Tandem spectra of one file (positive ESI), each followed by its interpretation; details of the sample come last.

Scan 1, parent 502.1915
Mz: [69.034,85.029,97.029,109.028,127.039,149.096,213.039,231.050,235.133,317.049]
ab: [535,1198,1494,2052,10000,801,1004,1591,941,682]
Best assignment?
Ion C22H32NO12+, likely [M+NH4]+ of C22H28O12; structure open. Confidence 0.97. RT = 383 s.
Fragment ions: 317.049 C12H13O10+ | 235.133 C14H19O3+ | 231.050 C9H11O7+ | 213.039 C9H9O6+ | 149.096 C10H13O+ | 127.039 C6H7O3+ | 109.028 C6H5O2+ | 97.029 C5H5O2+ | 85.029 C4H5O2+ | 69.034 C4H5O+

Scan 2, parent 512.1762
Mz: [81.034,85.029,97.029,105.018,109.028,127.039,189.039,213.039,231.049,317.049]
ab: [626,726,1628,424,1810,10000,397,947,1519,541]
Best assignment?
Ion C23H30NO12+, likely [M+NH4]+ of C23H26O12; structure open. Confidence 0.97. RT = 388 s.
Fragment ions: 231.049 C9H11O7+ | 213.039 C9H9O6+ | 127.039 C6H7O3+ | 109.028 C6H5O2+ | 105.018 C3H5O4+ | 97.029 C5H5O2+ | 85.029 C4H5O2+ | 81.034 C5H5O+

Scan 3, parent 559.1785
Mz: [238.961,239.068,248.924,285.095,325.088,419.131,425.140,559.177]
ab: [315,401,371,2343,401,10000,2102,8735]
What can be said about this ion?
Composition C26H32NaO12+; not identified further. Confidence 0.94. RT = 391 s.
Fragment ions: 559.177 C26H32NaO12+ precursor | 419.131 C19H24NaO9+ | 285.095 C11H18NaO7+ | 239.068 C13H12NaO3+

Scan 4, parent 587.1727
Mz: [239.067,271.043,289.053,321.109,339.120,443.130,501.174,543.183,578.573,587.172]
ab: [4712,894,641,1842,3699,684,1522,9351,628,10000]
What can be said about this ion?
Ion C27H32NaO13+, likely [M+Na]+ of C27H32O13; structure open. Confidence 0.90. RT = 400 s.
Fragment ions: 587.172 C27H32NaO13+ precursor | 543.183 C26H32NaO11+ | 501.174 C24H30NaO10+ | 443.130 C21H24NaO9+ | 339.120 C18H20NaO5+ | 321.109 C18H18NaO4+ | 289.053 C9H14NaO9+ | 271.043 C9H12NaO8+ | 239.067 C13H12NaO3+

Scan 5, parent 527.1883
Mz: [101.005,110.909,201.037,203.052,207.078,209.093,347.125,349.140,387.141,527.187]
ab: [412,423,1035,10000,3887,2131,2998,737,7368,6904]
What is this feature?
Ion C26H32NaO10+, likely [M+Na]+ of C26H32O10; structure open. Confidence 0.93. RT = 403 s.
Fragment ions: 527.187 C26H32NaO10+ precursor | 387.141 C19H24NaO7+ | 349.140 C20H22NaO4+ | 347.125 C20H20NaO4+ | 209.093 C13H14NaO+ | 207.078 C13H12NaO+ | 203.052 C6H12NaO6+ | 201.037 C6H10NaO6+

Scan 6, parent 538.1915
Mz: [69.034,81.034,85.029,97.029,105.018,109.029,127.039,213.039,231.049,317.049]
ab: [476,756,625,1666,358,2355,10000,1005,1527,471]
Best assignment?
Ion C25H32NO12+, likely [M+NH4]+ of C25H28O12; structure open. Confidence 0.95. RT = 413 s.
Fragment ions: 317.049 C12H13O10+ | 231.049 C9H11O7+ | 213.039 C9H9O6+ | 127.039 C6H7O3+ | 109.029 C6H5O2+ | 97.029 C5H5O2+ | 85.029 C4H5O2+ | 81.034 C5H5O+ | 69.034 C4H5O+

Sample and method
Species: Chamaemelum nobile
Instrument: Orbitrap Fusion
Run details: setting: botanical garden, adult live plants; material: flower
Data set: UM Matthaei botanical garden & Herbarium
